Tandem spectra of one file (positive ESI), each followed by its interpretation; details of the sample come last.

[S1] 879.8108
strong (>30%): 606.546 [C38H72NO4+] 605.543 580.530 [C36H70NO4+] 579.528 578.524 95.086 [C7H11+] 83.086 [C6H11+] 81.070 [C6H9+]
medium (5-30%): 604.539 577.521 266.257 265.254 [C18H33O+] 135.117 [C10H15+] 123.118 [C9H15+] 121.102 [C9H13+] 111.117 [C8H15+] 110.105 109.102 [C8H13+] 98.105 97.101 [C7H13+] 96.089 91.952 85.101 [C6H13+] 84.089 82.073 71.086 [C5H11+] 69.070 [C5H9+] 67.055 [C5H7+]
Best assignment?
The ion is C54H107N2O6+. This ion alone may not settle the call. Confidence 0.90. Elutes at 1269 s. Energy setting: 27.5.

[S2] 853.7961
strong (>30%): 580.531 [C36H70NO4+] 579.528 578.523 554.515 [C34H68NO4+] 553.512 109.102 [C8H13+] 95.086 [C7H11+] 83.086 [C6H11+] 81.070 [C6H9+] 71.086 [C5H11+]
medium (5-30%): 552.507 551.501 [C35H67O4+] 266.257 265.254 [C18H33O+] 240.241 239.238 [C16H31O+] 123.117 [C9H15+] 111.117 [C8H15+] 110.105 97.101 [C7H13+] 96.089 91.951 85.101 [C6H13+] 84.089 82.074 72.089 69.070 [C5H9+] 67.055 [C5H7+]
Annotation?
The ion is C52H105N2O6+. This ion alone may not settle the call. Confidence 0.91. Elutes at 1269 s. Energy setting: 27.5.

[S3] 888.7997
strong (>30%): 589.517 [C38H69O4+] 264.270 [C18H34N+] 95.086 [C7H11+] 91.950 83.086 [C6H11+] 81.070 [C6H9+] 71.086 [C5H11+]
medium (5-30%): 615.527 603.534 [C39H71O4+] 601.521 [C39H69O4+] 591.534 [C38H71O4+] 445.434 438.535 149.133 [C11H17+] 135.117 [C10H15+] 123.117 [C9H15+] 122.039 121.101 [C9H13+] 111.117 [C8H15+] 109.102 [C8H13+] 107.086 [C8H11+] 97.102 [C7H13+] 86.957 85.101 [C6H13+] 69.070 [C5H9+] 67.055 [C5H7+]
Best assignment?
The ion is C56H106NO6+. Class: Glycerolipids. Confidence 0.99. Elutes at 1270 s. Energy setting: 27.5.

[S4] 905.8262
strong (>30%): 607.558 606.548 [C38H72NO4+] 605.544 [C34H73N2O6+] 604.539 603.531 [C34H71N2O6+] 109.102 [C8H13+] 95.086 [C7H11+] 83.086 [C6H11+] 81.070 [C6H9+] 69.070 [C5H9+] 67.055 [C5H7+]
medium (5-30%): 608.563 [C38H74NO4+] 602.521 266.257 135.117 [C10H15+] 123.117 [C9H15+] 121.102 [C9H13+] 111.117 [C8H15+] 110.105 107.086 [C8H11+] 98.105 97.102 [C7H13+] 96.089 91.949 85.102 [C6H13+] 84.089 82.073 71.086 [C5H11+]
Identity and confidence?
The ion is C56H109N2O6+. This ion alone may not settle the call. Confidence 0.97. Elutes at 1272 s. Energy setting: 27.5.

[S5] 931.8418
strong (>30%): 633.573 632.566 [C40H74NO4+] 631.563 605.542 123.117 [C9H15+] 121.101 [C9H13+] 109.102 [C8H13+] 97.102 [C7H13+] 96.089 95.086 [C7H11+] 83.086 [C6H11+] 81.070 [C6H9+] 69.070 [C5H9+] 67.055 [C5H7+]
medium (5-30%): 634.575 [C40H76NO4+] 630.551 [C40H72NO4+] 604.535 [C38H70NO4+] 603.526 579.530 339.291 [C21H39O3+] 135.117 [C10H15+] 111.117 [C8H15+] 107.086 [C8H11+] 93.070 [C7H9+] 91.954 91.949 85.101 [C6H13+] 71.086 [C5H11+]
Identity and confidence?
The ion is C58H111N2O6+. This ion alone may not settle the call. Confidence 0.95. Elutes at 1272 s. Energy setting: 27.5.

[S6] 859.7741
strong (>30%): 603.532 [C39H71O4+] 577.522 [C37H69O4+] 109.102 [C8H13+] 97.101 [C7H13+] 95.086 [C7H11+] 83.086 [C6H11+] 81.070 [C6H9+] 71.086 [C5H11+] 69.070 [C5H9+]
medium (5-30%): 779.470 604.049 434.327 380.120 265.253 [C18H33O+] 252.203 247.244 [C18H31+] 204.201 141.013 135.117 [C10H15+] 123.118 [C9H15+] 121.102 [C9H13+] 118.880 111.117 [C8H15+] 99.081 [C6H11O+] 91.955 88.881 85.102 [C6H13+] 67.055 [C5H7+]
Identity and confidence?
Ion C55H103O6+, likely [M+H]+ of C55H102O6; structure open. Class: Glycerolipids. Confidence 0.95. Elutes at 1272 s. Energy setting: 27.5.

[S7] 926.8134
strong (>30%): 605.555 603.538 [C39H71O4+] 579.536 [C37H71O4+] 339.292 [C21H39O3+] 203.181 [C15H23+] 123.118 [C9H15+] 121.102 [C9H13+] 109.102 [C8H13+] 97.102 [C7H13+] 95.086 [C7H11+] 91.055 [C7H7+] 83.086 [C6H11+] 81.071 [C6H9+] 71.086 [C5H11+] 67.055 [C5H7+]
medium (5-30%): 627.537 [C41H71O4+] 404.109 341.305 [C21H41O3+] 247.243 [C18H31+] 182.830 104.869 93.070 [C7H9+] 91.952 85.102 [C6H13+] 69.070 [C5H9+]
Annotation?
The ion is C59H108NO6+. Class: Glycerolipids. Confidence 1.00. Elutes at 1275 s. Energy setting: 27.5.

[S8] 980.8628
strong (>30%): 605.549 [C39H73O4+] 339.290 [C21H39O3+] 135.117 [C10H15+] 131.086 [C10H11+] 121.102 [C9H13+] 109.102 [C8H13+] 107.086 [C8H11+] 97.102 [C7H13+] 95.086 [C7H11+] 93.070 [C7H9+] 91.950 91.055 [C7H7+] 83.086 [C6H11+] 81.070 [C6H9+] 71.086 [C5H11+] 69.070 [C5H9+]
medium (5-30%): 681.579 [C45H77O4+] 659.599 [C43H79O4+] 631.569 [C41H75O4+] 603.526 149.134 [C11H17+] 147.117 [C11H15+] 145.102 [C11H13+] 133.102 [C10H13+] 123.117 [C9H15+] 119.086 [C9H11+] 105.070 [C8H9+] 79.054 [C6H7+]
Which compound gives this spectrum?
The ion is C63H114NO6+. Class: Glycerolipids. Confidence 1.00. Elutes at 1280 s. Energy setting: 27.5.

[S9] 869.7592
strong (>30%): 869.759 [C54H102NaO6+ (precursor)] 599.502 [C37H68NaO4+] 91.949 85.102 [C6H13+] 71.086 [C5H11+]
medium (5-30%): 669.645 [C42H85O5+] 565.514 [C34H70NaO4+] 466.269 199.111 162.009 125.857 83.086 [C6H11+]
What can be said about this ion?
Ion formula probably C54H102NaO6+. Elutes at 1281 s. Energy setting: 27.5.

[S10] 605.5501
strong (>30%): 605.551 [C39H73O4+ (precursor)] 123.117 [C9H15+] 109.102 [C8H13+] 97.102 [C7H13+] 95.086 [C7H11+] 85.101 [C6H13+] 83.086 [C6H11+] 81.070 [C6H9+] 71.086 [C5H11+] 69.070 [C5H9+] 67.055 [C5H7+] 57.070 [C4H9+]
medium (5-30%): 267.269 [C18H35O+] 265.254 [C18H33O+] 247.241 [C18H31+] 163.149 [C12H19+] 149.133 [C11H17+] 137.133 [C10H17+] 135.117 [C10H15+] 121.102 [C9H13+] 111.117 [C8H15+] 107.086 [C8H11+] 99.117 [C7H15+] 93.070 [C7H9+] 91.955 91.949 79.055 [C6H7+] 55.055 [C4H7+]
What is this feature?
The ion is C39H73O4+. Class: Glycerolipids. Confidence 1.00. Elutes at 1283 s. Energy setting: 27.5.

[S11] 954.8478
strong (>30%): 655.564 [C43H75O4+] 633.580 [C41H77O4+] 631.569 [C41H75O4+] 339.291 [C21H39O3+] 121.102 [C9H13+] 119.086 [C9H11+] 109.102 [C8H13+] 97.102 [C7H13+] 95.086 [C7H11+] 93.071 [C7H9+] 91.954 91.949 83.086 [C6H11+] 81.070 [C6H9+] 69.070 [C5H9+] 67.055 [C5H7+]
medium (5-30%): 605.548 [C39H73O4+] 341.304 [C21H41O3+] 269.227 [C20H29+] 149.134 [C11H17+] 133.102 [C10H13+] 131.085 [C10H11+] 115.061 111.117 [C8H15+] 107.086 [C8H11+] 105.071 [C8H9+] 85.101 [C6H13+] 71.086 [C5H11+]
What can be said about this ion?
Ion C61H112NO6+, likely [M+NH4]+ of C61H108O6; structure open. Class: Glycerolipids. Confidence 0.93. Elutes at 1285 s. Energy setting: 27.5.

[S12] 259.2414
strong (>30%): 259.243 [C19H31+ (precursor)] 147.117 [C11H15+ (loss of C8H16)]
medium (5-30%): 203.180 [C15H23+ (loss of C4H8)] 189.164 [C14H21+ (loss of C5H10)] 175.149 [C13H19+ (loss of C6H12)] 161.133 [C12H17+ (loss of C7H14)] 133.102 [C10H13+ (loss of C9H18)] 121.102 [C9H13+ (loss of C10H18)] 119.086 [C9H11+ (loss of C10H20)] 109.102 [C8H13+ (loss of C11H18)] 107.086 [C8H11+ (loss of C11H20)] 105.070 [C8H9+ (loss of C11H22)] 95.086 [C7H11+ (loss of C12H20)] 81.070 [C6H9+ (loss of C13H22)] 69.070 [C5H9+ (loss of C14H22)]
weak (<5%): 177.165 [C13H21+ (loss of C6H10)] 163.149 [C12H19+ (loss of C7H12)] 151.148 [C11H19+ (loss of C8H12)] 149.133 [C11H17+ (loss of C8H14)] 135.117 [C10H15+ (loss of C9H16)] 123.117 [C9H15+ (loss of C10H16)] 97.102 [C7H13+ (loss of C12H18)] 93.070 [C7H9+ (loss of C12H22)] 91.055 [C7H7+ (loss of C12H24)] 85.101 [C6H13+ (loss of C13H18)] 83.086 [C6H11+ (loss of C13H20)] 71.086 [C5H11+ (loss of C14H20)] 57.070 [C4H9+]
Best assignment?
The ion is C19H31+. Confidence 0.95. Elutes at 1287 s. Energy setting: 27.5.

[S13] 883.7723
strong (>30%): 883.774 [C55H104NaO6+ (precursor)]
medium (5-30%): 627.536 [C39H72NaO4+] 605.552 601.517 599.502 [C37H68NaO4+] 579.538 577.521 109.102 [C8H13+] 95.086 [C7H11+] 91.952
weak (<5%): 669.251 623.977 501.197 324.110 179.126 141.899 123.117 [C9H15+] 97.102 [C7H13+] 85.102 [C6H13+] 83.086 [C6H11+] 81.070 [C6H9+] 71.086 [C5H11+] 69.070 [C5H9+] 64.905
Which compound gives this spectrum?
Ion C55H104NaO6+, likely [M+Na]+ of C55H104O6; structure open. Class: Glycerolipids. Confidence 0.92. Elutes at 1288 s. Energy setting: 27.5.

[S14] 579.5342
strong (>30%): 579.531 [C37H71O4+ (precursor)] 109.101 [C8H13+] 97.102 [C7H13+] 95.086 [C7H11+] 85.101 [C6H13+] 83.086 [C6H11+] 81.071 [C6H9+] 71.086 [C5H11+] 57.070 [C4H9+]
medium (5-30%): 519.246 406.027 239.239 [C16H31O+] 137.134 [C10H17+] 137.099 123.117 [C9H15+] 111.118 [C8H15+] 99.118 [C7H15+] 91.955 91.949 86.114 78.943 69.070 [C5H9+] 67.055 [C5H7+]
Annotation?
The ion is C37H71O4+. Class: Glycerolipids. Confidence 1.00. Elutes at 1292 s. Energy setting: 27.5.

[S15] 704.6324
strong (>30%): 383.369 [C28H47+] 91.950
medium (5-30%): 602.503 550.633 405.268 293.323 [C21H41+] 265.192 161.133 [C12H17+] 147.117 [C11H15+] 135.117 [C10H15+] 105.874 95.086 [C7H11+] 85.101 [C6H13+] 81.070 [C6H9+] 55.023
Annotation?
[M+NH4]+ of C48H78O2: SE 28:1/20:4, CCC=CCC=CCC=CCC=CCCCCCCC(=O)OC1CCC2(C)C(=CCC3C2CCC2(C)C(C(C)CCC(C)C(C)C)CCC32)C1, or an isomer much like it. Class: Steroids and steroid derivatives. Confidence 0.93. Elutes at 1292 s. Energy setting: 27.5.
Possible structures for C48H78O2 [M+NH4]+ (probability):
- CCCCCC=CCC=CCC=CCCCCCCC(=O)OC1CCC2(C)C(=CCC3C2CCC2(C)C(C(C)C=CC(C)C(C)C)CCC32)C1, p=0.29
- SE 28:1/20:4, CCC=CCC=CCC=CCC=CCCCCCCC(=O)OC1CCC2(C)C(=CCC3C2CCC2(C)C(C(C)CCC(C)C(C)C)CCC32)C1, p=0.25
- CCC=CCC=CCC=CCC=CCCCCCC(=O)OC1CCC2(C)C(=CCC3C2CCC2(C)C(C(C)CCC(CC)C(C)C)CCC32)C1, p=0.10
- CCC=CCC=CCC=CCCCCCCCCC(=O)OC1CCC2(C)C(=CCC3C2CCC2(C)C(C(C)C=CC(CC)C(C)C)CCC32)C1, p=0.05
- none of these, p=0.31

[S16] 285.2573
strong (>30%): 285.258 [C21H33+ (precursor)]
medium (5-30%): 229.196 [C17H25+ (loss of C4H8)] 203.180 [C15H23+ (loss of C6H10)] 189.165 [C14H21+ (loss of C7H12)] 175.148 [C13H19+ (loss of C8H14)] 161.133 [C12H17+ (loss of C9H16)] 159.118 [C12H15+ (loss of C9H18)] 149.133 [C11H17+ (loss of C10H16)] 147.118 [C11H15+ (loss of C10H18)] 145.102 [C11H13+ (loss of C10H20)] 135.117 [C10H15+ (loss of C11H18)] 133.101 [C10H13+ (loss of C11H20)] 121.102 [C9H13+ (loss of C12H20)] 109.102 [C8H13+ (loss of C13H20)] 95.086 [C7H11+ (loss of C14H22)] 91.954
weak (<5%): 225.044 201.164 [C15H21+ (loss of C6H12)] 187.149 [C14H19+ (loss of C7H14)] 177.164 [C13H21+ (loss of C8H12)] 173.133 [C13H17+ (loss of C8H16)] 163.148 [C12H19+ (loss of C9H14)] 131.086 [C10H11+ (loss of C11H22)] 123.117 [C9H15+ (loss of C12H18)] 119.086 [C9H11+ (loss of C12H22)] 107.086 [C8H11+ (loss of C13H22)] 105.070 [C8H9+ (loss of C13H24)] 81.070 [C6H9+]
Identity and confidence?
The ion is C21H33+. Class: Steroids and steroid derivatives. Confidence 1.00. Elutes at 1294 s. Energy setting: 27.5.
Possible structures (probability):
- pregnanediol, CC(O)C1CCC2C3CCC4CC(O)CCC4(C)C3CCC12C as [M+H-2H2O]+, p=0.44
- 5alpha-pregnene-3beta-ol, C=CC1CCC2C3CCC4CC(O)CCC4(C)C3CCC12C as [M+H-H2O]+, p=0.04
- none of these, p=0.52

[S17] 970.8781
strong (>30%): 673.612 [C44H81O4+] 671.597 [C44H79O4+] 601.518 [C39H69O4+] 599.516 500.210 398.826 318.904 121.102 [C9H13+] 115.872 109.102 [C8H13+] 95.086 [C7H11+] 81.070 [C6H9+]
medium (5-30%): 73.931
What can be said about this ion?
The ion is C62H116NO6+. Class: Glycerolipids. Confidence 1.00. Elutes at 1294 s. Energy setting: 27.5.

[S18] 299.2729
strong (>30%): 299.274 [C22H35+ (precursor)]
medium (5-30%): 173.133 [C13H17+ (loss of C9H18)] 159.118 [C12H15+ (loss of C10H20)] 147.117 [C11H15+ (loss of C11H20)] 135.117 [C10H15+ (loss of C12H20)] 133.102 [C10H13+ (loss of C12H22)] 121.102 [C9H13+ (loss of C13H22)] 109.102 [C8H13+ (loss of C14H22)] 95.086 [C7H11+]
weak (<5%): 243.211 [C18H27+ (loss of C4H8)] 229.196 [C17H25+ (loss of C5H10)] 217.196 [C16H25+ (loss of C6H10)] 215.181 [C16H23+ (loss of C6H12)] 203.181 [C15H23+ (loss of C7H12)] 201.165 [C15H21+ (loss of C7H14)] 189.165 [C14H21+ (loss of C8H14)] 187.149 [C14H19+ (loss of C8H16)] 175.149 [C13H19+ (loss of C9H16)] 163.149 [C12H19+ (loss of C10H16)] 161.133 [C12H17+ (loss of C10H18)] 149.133 [C11H17+ (loss of C11H18)] 145.102 [C11H13+ (loss of C11H22)] 131.086 [C10H11+ (loss of C12H24)] 123.117 [C9H15+ (loss of C13H20)] 119.086 [C9H11+ (loss of C13H24)] 107.086 [C8H11+ (loss of C14H24)] 105.070 [C8H9+ (loss of C14H26)] 81.070 [C6H9+]
Annotation?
The ion is C22H35+. Confidence 0.98. Elutes at 1294 s. Energy setting: 27.5.

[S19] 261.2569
strong (>30%): 261.259 [C19H33+ (precursor)] 149.133 [C11H17+ (loss of C8H16)] 135.117 [C10H15+ (loss of C9H18)] 95.086 [C7H11+ (loss of C12H22)]
medium (5-30%): 205.196 [C15H25+ (loss of C4H8)] 191.180 [C14H23+ (loss of C5H10)] 177.164 [C13H21+ (loss of C6H12)] 163.149 [C12H19+ (loss of C7H14)] 123.117 [C9H15+ (loss of C10H18)] 121.101 [C9H13+ (loss of C10H20)] 109.102 [C8H13+ (loss of C11H20)] 107.086 [C8H11+ (loss of C11H22)] 97.102 [C7H13+ (loss of C12H20)] 93.070 [C7H9+ (loss of C12H24)] 83.086 [C6H11+ (loss of C13H22)] 81.070 [C6H9+ (loss of C13H24)] 71.086 [C5H11+ (loss of C14H22)] 69.070 [C5H9+ (loss of C14H24)] 57.070 [C4H9+]
weak (<5%): 219.212 [C16H27+ (loss of C3H6)] 165.164 [C12H21+ (loss of C7H12)] 151.148 [C11H19+ (loss of C8H14)] 111.117 [C8H15+ (loss of C11H18)] 79.055 [C6H7+ (loss of C13H26)] 67.054 [C5H7+ (loss of C14H26)] 56.048 55.055 [C4H7+] 50.908
What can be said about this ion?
The ion is C19H33+. Class: Unsaturated hydrocarbons. Confidence 1.00. Elutes at 1295 s. Energy setting: 27.5.

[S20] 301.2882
strong (>30%): 301.290 [C22H37+ (precursor)]
medium (5-30%): 205.195 [C15H25+ (loss of C7H12)] 203.181 [C15H23+ (loss of C7H14)] 189.164 [C14H21+ (loss of C8H16)] 175.148 [C13H19+ (loss of C9H18)] 161.133 [C12H17+ (loss of C10H20)] 149.133 [C11H17+ (loss of C11H20)] 147.117 [C11H15+ (loss of C11H22)] 135.117 [C10H15+ (loss of C12H22)] 133.102 [C10H13+ (loss of C12H24)] 123.117 [C9H15+ (loss of C13H22)] 121.102 [C9H13+ (loss of C13H24)] 109.102 [C8H13+ (loss of C14H24)] 107.086 [C8H11+ (loss of C14H26)] 97.101 [C7H13+] 95.086 [C7H11+] 91.950
weak (<5%): 219.212 [C16H27+ (loss of C6H10)] 91.955 83.086 [C6H11+] 81.070 [C6H9+] 71.086 [C5H11+] 69.070 [C5H9+] 65.021 57.070 [C4H9+]
What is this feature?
The ion is C22H37+. Confidence 0.97. Elutes at 1295 s. Energy setting: 27.5.

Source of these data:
MS platform: Thermo Q Exactive Orbitrap
This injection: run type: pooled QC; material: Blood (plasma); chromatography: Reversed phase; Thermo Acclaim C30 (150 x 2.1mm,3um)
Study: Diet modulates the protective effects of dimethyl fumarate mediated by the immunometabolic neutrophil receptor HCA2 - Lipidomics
